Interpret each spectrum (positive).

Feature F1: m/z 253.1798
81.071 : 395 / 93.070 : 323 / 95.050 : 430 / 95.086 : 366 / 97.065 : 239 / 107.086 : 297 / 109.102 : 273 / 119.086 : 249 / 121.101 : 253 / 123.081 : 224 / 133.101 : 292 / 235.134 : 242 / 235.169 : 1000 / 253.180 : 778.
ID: Likely formula C15H24O3 ([M+H]+, ion C15H25O3+). Confidence 0.78. Retention 8.2 min.
Assigned peaks: 81.071 C6H9+ (loss of C9H16O3); 93.070 C7H9+ (loss of C8H16O3); 95.050 C6H7O+ (loss of C9H18O2); 95.086 C7H11+ (loss of C8H14O3); 97.065 C6H9O+ (loss of C9H16O2); 107.086 C8H11+ (loss of C7H14O3); 109.102 C8H13+ (loss of C7H12O3); 119.086 C9H11+ (loss of C6H14O3); 133.101 C10H13+ (loss of C5H12O3); 235.169 C15H23O2+ (loss of H2O); 253.180 C15H25O3+ precursor

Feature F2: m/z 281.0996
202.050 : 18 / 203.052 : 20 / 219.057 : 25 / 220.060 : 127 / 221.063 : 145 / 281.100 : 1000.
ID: No confident match or formula. Retention 8.3 min.

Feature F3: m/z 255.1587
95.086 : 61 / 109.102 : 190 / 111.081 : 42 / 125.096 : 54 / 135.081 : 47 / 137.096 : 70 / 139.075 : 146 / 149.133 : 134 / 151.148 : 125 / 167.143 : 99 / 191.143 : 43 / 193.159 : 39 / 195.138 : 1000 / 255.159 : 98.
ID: Ion formula C14H23O4+; adduct and structure open. Confidence 0.99. Retention 8.3 min.
Assigned peaks: 95.086 C7H11+ (loss of C7H12O4); 109.102 C8H13+ (loss of C6H10O4); 111.081 C7H11O+ (loss of C7H12O3); 125.096 C8H13O+ (loss of C6H10O3); 137.096 C9H13O+ (loss of C5H10O3); 139.075 C8H11O2+ (loss of C6H12O2); 149.133 C11H17+ (loss of C3H6O4); 151.148 C11H19+ (loss of C3H4O4); 167.143 C11H19O+ (loss of C3H4O3); 191.143 C13H19O+ (loss of CH2O2 + H2O); 195.138 C12H19O2+ (loss of C2H4O2); 255.159 C14H23O4+ precursor

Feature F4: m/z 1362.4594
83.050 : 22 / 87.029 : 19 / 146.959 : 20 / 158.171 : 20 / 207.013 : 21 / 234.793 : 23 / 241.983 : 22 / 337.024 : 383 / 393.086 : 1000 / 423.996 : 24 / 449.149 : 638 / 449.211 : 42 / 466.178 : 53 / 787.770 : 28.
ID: No annotation. Retention 8.3 min.

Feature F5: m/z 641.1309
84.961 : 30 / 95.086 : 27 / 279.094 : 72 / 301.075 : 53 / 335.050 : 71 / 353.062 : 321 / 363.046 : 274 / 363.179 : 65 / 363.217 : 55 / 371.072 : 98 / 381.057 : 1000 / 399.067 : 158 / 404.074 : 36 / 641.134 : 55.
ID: No confident match or formula. Retention 8.4 min.

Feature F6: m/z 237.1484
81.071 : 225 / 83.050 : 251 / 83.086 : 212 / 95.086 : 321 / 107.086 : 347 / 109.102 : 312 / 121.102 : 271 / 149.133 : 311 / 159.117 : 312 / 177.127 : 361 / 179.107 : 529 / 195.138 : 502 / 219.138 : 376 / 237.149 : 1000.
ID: Likely formula C14H20O3 ([M+H]+, ion C14H21O3+). Confidence 0.77. Retention 8.2 min.
Assigned peaks: 81.071 C6H9+ (loss of C8H12O3); 83.050 C5H7O+ (loss of C9H14O2); 83.086 C6H11+ (loss of C8H10O3); 95.086 C7H11+ (loss of C7H10O3); 107.086 C8H11+ (loss of C6H10O3); 109.102 C8H13+ (loss of C6H8O3); 149.133 C11H17+ (loss of C3H4O3); 159.117 C12H15+ (loss of C2H6O3); 177.127 C12H17O+ (loss of C2H4O2); 179.107 C11H15O2+ (loss of C3H6O); 195.138 C12H19O2+ (loss of C2H2O); 219.138 C14H19O2+ (loss of H2O); 237.149 C14H21O3+ precursor

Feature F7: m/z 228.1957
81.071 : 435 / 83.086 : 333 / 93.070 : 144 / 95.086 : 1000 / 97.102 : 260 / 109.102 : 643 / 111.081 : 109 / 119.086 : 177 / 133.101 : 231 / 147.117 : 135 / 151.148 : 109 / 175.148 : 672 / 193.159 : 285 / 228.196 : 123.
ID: Ion formula C13H26NO2+; adduct and structure open. Class: Fatty Acyls. Confidence 1.00. Retention 8.3 min.
Assigned peaks: 81.071 C6H9+ (loss of C7H17NO2); 83.086 C6H11+ (loss of C7H15NO2); 93.070 C7H9+ (loss of C6H17NO2); 95.086 C7H11+ (loss of C6H15NO2); 97.102 C7H13+ (loss of C6H13NO2); 109.102 C8H13+ (loss of C5H13NO2); 111.081 C7H11O+ (loss of C6H15NO); 119.086 C9H11+ (loss of C4H15NO2); 133.101 C10H13+ (loss of C3H13NO2); 147.117 C11H15+ (loss of C2H11NO2); 151.148 C11H19+ (loss of C2H7NO2); 175.148 C13H19+ (loss of 2 H2O + NH3); 193.159 C13H21O+ (loss of H2O + NH3); 228.196 C13H26NO2+ precursor

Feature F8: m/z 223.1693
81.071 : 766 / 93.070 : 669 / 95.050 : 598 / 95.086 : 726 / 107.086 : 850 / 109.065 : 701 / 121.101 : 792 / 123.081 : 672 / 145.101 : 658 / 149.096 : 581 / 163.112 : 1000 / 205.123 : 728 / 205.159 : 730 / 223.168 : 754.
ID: Ion formula C14H23O2+; adduct and structure open. Confidence 1.00. Retention 8.2 min.
Assigned peaks: 81.071 C6H9+ (loss of C8H14O2); 93.070 C7H9+ (loss of C7H14O2); 95.050 C6H7O+ (loss of C8H16O); 95.086 C7H11+ (loss of C7H12O2); 107.086 C8H11+ (loss of C6H12O2); 109.065 C7H9O+ (loss of C7H14O); 145.101 C11H13+ (loss of C3H10O2); 149.096 C10H13O+ (loss of C4H10O); 163.112 C11H15O+ (loss of C3H8O); 205.159 C14H21O+ (loss of H2O); 223.168 C14H23O2+ precursor

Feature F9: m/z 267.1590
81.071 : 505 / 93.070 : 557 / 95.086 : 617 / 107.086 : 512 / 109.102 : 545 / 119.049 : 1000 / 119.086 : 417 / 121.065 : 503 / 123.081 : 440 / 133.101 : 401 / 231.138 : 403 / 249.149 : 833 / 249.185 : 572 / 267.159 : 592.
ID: Ion formula C15H23O4+; adduct and structure open. Confidence 1.00. Retention 8.4 min.
Assigned peaks: 81.071 C6H9+ (loss of C9H14O4); 93.070 C7H9+ (loss of C8H14O4); 95.086 C7H11+ (loss of C8H12O4); 107.086 C8H11+ (loss of C7H12O4); 109.102 C8H13+ (loss of C7H10O4); 119.049 C8H7O+ (loss of C7H16O3); 119.086 C9H11+ (loss of C6H12O4); 121.065 C8H9O+ (loss of C7H14O3); 133.101 C10H13+ (loss of C5H10O4); 231.138 C15H19O2+ (loss of 2 H2O); 249.149 C15H21O3+ (loss of H2O); 267.159 C15H23O4+ precursor

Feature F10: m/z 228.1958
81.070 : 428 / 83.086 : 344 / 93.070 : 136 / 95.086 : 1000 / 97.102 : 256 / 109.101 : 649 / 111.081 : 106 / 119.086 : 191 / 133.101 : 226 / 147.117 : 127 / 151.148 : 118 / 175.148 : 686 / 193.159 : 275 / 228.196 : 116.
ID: Ion formula C13H26NO2+; adduct and structure open. Class: Fatty Acyls. Confidence 1.00. Retention 8.2 min.
Assigned peaks: 81.070 C6H9+ (loss of C7H17NO2); 83.086 C6H11+ (loss of C7H15NO2); 93.070 C7H9+ (loss of C6H17NO2); 95.086 C7H11+ (loss of C6H15NO2); 97.102 C7H13+ (loss of C6H13NO2); 109.101 C8H13+ (loss of C5H13NO2); 111.081 C7H11O+ (loss of C6H15NO); 119.086 C9H11+ (loss of C4H15NO2); 133.101 C10H13+ (loss of C3H13NO2); 147.117 C11H15+ (loss of C2H11NO2); 151.148 C11H19+ (loss of C2H7NO2); 175.148 C13H19+ (loss of 2 H2O + NH3); 193.159 C13H21O+ (loss of H2O + NH3); 228.196 C13H26NO2+ precursor

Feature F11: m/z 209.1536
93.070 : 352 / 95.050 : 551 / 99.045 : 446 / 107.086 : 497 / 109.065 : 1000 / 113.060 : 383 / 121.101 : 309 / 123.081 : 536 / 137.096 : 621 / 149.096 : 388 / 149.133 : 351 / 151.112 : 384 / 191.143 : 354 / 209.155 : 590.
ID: Ion formula C13H21O2+; adduct and structure open. Confidence 1.00. Retention 8.2 min.
Assigned peaks: 93.070 C7H9+ (loss of C6H12O2); 95.050 C6H7O+ (loss of C7H14O); 99.045 C5H7O2+ (loss of C8H14); 107.086 C8H11+ (loss of C5H10O2); 109.065 C7H9O+ (loss of C6H12O); 113.060 C6H9O2+ (loss of C7H12); 137.096 C9H13O+ (loss of C4H8O); 149.096 C10H13O+ (loss of C3H8O); 149.133 C11H17+ (loss of C2H4O2); 151.112 C10H15O+ (loss of C3H6O); 191.143 C13H19O+ (loss of H2O); 209.155 C13H21O2+ precursor

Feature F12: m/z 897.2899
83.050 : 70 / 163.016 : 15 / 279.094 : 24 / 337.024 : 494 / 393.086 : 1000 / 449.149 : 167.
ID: Unassigned. Retention 8.3 min.

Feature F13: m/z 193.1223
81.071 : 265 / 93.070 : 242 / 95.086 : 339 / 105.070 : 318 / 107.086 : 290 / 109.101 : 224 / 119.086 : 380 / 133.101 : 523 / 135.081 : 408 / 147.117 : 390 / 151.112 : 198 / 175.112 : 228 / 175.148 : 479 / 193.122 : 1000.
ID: Ion formula C12H17O2+; adduct and structure open. Confidence 1.00. Retention 8.1 min.
Assigned peaks: 81.071 C6H9+ (loss of C6H8O2); 93.070 C7H9+ (loss of C5H8O2); 95.086 C7H11+ (loss of C5H6O2); 105.070 C8H9+ (loss of C4H8O2); 107.086 C8H11+ (loss of C4H6O2); 109.101 C8H13+ (loss of C4H4O2); 119.086 C9H11+ (loss of C3H6O2); 133.101 C10H13+ (loss of C2H4O2); 147.117 C11H15+ (loss of CH2O2); 151.112 C10H15O+ (loss of C2H2O); 175.112 C12H15O+ (loss of H2O); 193.122 C12H17O2+ precursor

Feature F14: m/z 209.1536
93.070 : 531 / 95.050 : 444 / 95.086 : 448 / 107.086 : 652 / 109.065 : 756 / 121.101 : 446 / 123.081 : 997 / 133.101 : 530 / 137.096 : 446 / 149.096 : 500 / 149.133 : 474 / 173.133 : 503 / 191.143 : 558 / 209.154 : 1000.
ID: Ion formula C13H21O2+; adduct and structure open. Confidence 1.00. Retention 8.1 min.
Assigned peaks: 93.070 C7H9+ (loss of C6H12O2); 95.050 C6H7O+ (loss of C7H14O); 95.086 C7H11+ (loss of C6H10O2); 107.086 C8H11+ (loss of C5H10O2); 109.065 C7H9O+ (loss of C6H12O); 133.101 C10H13+ (loss of C3H8O2); 137.096 C9H13O+ (loss of C4H8O); 149.096 C10H13O+ (loss of C3H8O); 149.133 C11H17+ (loss of C2H4O2); 173.133 C13H17+ (loss of 2 H2O); 191.143 C13H19O+ (loss of H2O); 209.154 C13H21O2+ precursor

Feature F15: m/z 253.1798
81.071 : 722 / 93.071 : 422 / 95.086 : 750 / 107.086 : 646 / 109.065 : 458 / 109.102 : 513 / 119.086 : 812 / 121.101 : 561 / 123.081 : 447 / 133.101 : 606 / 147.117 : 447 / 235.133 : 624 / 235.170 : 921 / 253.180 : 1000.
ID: Likely formula C15H24O3 ([M+H]+, ion C15H25O3+). Confidence 0.75. Retention 8.1 min.
Assigned peaks: 81.071 C6H9+ (loss of C9H16O3); 93.071 C7H9+ (loss of C8H16O3); 95.086 C7H11+ (loss of C8H14O3); 107.086 C8H11+ (loss of C7H14O3); 109.065 C7H9O+ (loss of C8H16O2); 109.102 C8H13+ (loss of C7H12O3); 119.086 C9H11+ (loss of C6H14O3); 133.101 C10H13+ (loss of C5H12O3); 147.117 C11H15+ (loss of C4H10O3); 235.170 C15H23O2+ (loss of H2O); 253.180 C15H25O3+ precursor

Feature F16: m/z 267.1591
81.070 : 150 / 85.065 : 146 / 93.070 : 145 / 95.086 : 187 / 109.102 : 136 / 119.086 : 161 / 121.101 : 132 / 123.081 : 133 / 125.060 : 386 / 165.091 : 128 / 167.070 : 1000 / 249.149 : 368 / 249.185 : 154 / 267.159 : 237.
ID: Ion formula C15H23O4+; adduct and structure open. Confidence 1.00. Retention 8.1 min.
Assigned peaks: 81.070 C6H9+ (loss of C9H14O4); 85.065 C5H9O+ (loss of C10H14O3); 93.070 C7H9+ (loss of C8H14O4); 95.086 C7H11+ (loss of C8H12O4); 109.102 C8H13+ (loss of C7H10O4); 119.086 C9H11+ (loss of C6H12O4); 125.060 C7H9O2+ (loss of C8H14O2); 165.091 C10H13O2+ (loss of C5H10O2); 167.070 C9H11O3+ (loss of C6H12O); 249.149 C15H21O3+ (loss of H2O); 267.159 C15H23O4+ precursor

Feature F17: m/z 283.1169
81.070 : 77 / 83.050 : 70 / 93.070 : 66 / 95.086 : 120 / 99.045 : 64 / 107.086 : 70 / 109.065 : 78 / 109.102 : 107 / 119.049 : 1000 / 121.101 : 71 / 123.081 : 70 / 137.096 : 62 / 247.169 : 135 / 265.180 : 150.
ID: Ion formula C14H19O6+; adduct and structure open. Confidence 1.00. Retention 8.4 min.
Assigned peaks: 81.070 C6H9+; 83.050 C5H7O+; 93.070 C7H9+ (loss of C7H10O6); 95.086 C7H11+ (loss of C7H8O6); 99.045 C5H7O2+ (loss of C9H12O4); 107.086 C8H11+ (loss of C6H8O6); 109.065 C7H9O+ (loss of C7H10O5); 109.102 C8H13+ (loss of C6H6O6); 119.049 C8H7O+ (loss of C6H12O5); 137.096 C9H13O+ (loss of C5H6O5)

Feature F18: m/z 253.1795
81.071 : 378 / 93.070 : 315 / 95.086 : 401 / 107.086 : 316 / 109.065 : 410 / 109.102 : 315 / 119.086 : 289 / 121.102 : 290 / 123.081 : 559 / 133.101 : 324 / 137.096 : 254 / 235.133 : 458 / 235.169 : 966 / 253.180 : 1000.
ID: Likely formula C15H24O3 ([M+H]+, ion C15H25O3+). Confidence 0.94. Retention 8.4 min.
Assigned peaks: 81.071 C6H9+ (loss of C9H16O3); 93.070 C7H9+ (loss of C8H16O3); 95.086 C7H11+ (loss of C8H14O3); 107.086 C8H11+ (loss of C7H14O3); 109.065 C7H9O+ (loss of C8H16O2); 109.102 C8H13+ (loss of C7H12O3); 119.086 C9H11+ (loss of C6H14O3); 133.101 C10H13+ (loss of C5H12O3); 137.096 C9H13O+ (loss of C6H12O2); 235.169 C15H23O2+ (loss of H2O); 253.180 C15H25O3+ precursor

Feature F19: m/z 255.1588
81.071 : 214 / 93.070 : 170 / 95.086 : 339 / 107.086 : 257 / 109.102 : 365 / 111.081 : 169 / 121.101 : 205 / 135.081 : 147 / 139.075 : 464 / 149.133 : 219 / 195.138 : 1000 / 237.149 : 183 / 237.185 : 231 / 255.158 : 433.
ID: Ion formula C14H23O4+; adduct and structure open. Confidence 0.99. Retention 8.5 min.
Assigned peaks: 81.071 C6H9+ (loss of C8H14O4); 93.070 C7H9+ (loss of C7H14O4); 95.086 C7H11+ (loss of C7H12O4); 107.086 C8H11+ (loss of C6H12O4); 109.102 C8H13+ (loss of C6H10O4); 111.081 C7H11O+ (loss of C7H12O3); 139.075 C8H11O2+ (loss of C6H12O2); 149.133 C11H17+ (loss of C3H6O4); 195.138 C12H19O2+ (loss of C2H4O2); 237.149 C14H21O3+ (loss of H2O); 255.158 C14H23O4+ precursor

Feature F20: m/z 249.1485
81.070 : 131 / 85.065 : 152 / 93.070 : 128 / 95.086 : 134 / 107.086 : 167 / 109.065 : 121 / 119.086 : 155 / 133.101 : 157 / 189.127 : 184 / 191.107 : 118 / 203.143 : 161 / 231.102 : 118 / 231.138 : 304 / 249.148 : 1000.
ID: Ion formula C15H21O3+; adduct and structure open. Confidence 1.00. Retention 8.1 min.
Assigned peaks: 81.070 C6H9+ (loss of C9H12O3); 85.065 C5H9O+ (loss of C10H12O2); 93.070 C7H9+ (loss of C8H12O3); 95.086 C7H11+ (loss of C8H10O3); 107.086 C8H11+ (loss of C7H10O3); 109.065 C7H9O+ (loss of C8H12O2); 119.086 C9H11+ (loss of C6H10O3); 133.101 C10H13+ (loss of C5H8O3); 189.127 C13H17O+ (loss of C2H4O2); 191.107 C12H15O2+ (loss of C3H6O); 203.143 C14H19O+ (loss of CH2O2); 231.138 C15H19O2+ (loss of H2O); 249.148 C15H21O3+ precursor

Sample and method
Study organism: Lingulodinium
Acquired on: Q Exactive
Study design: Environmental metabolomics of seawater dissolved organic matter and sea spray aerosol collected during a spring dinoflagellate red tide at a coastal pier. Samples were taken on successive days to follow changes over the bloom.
Sample: material: sea spray aerosol (PPL extracted); setting: coastal pier, red tide bloom; method: positive mode
Data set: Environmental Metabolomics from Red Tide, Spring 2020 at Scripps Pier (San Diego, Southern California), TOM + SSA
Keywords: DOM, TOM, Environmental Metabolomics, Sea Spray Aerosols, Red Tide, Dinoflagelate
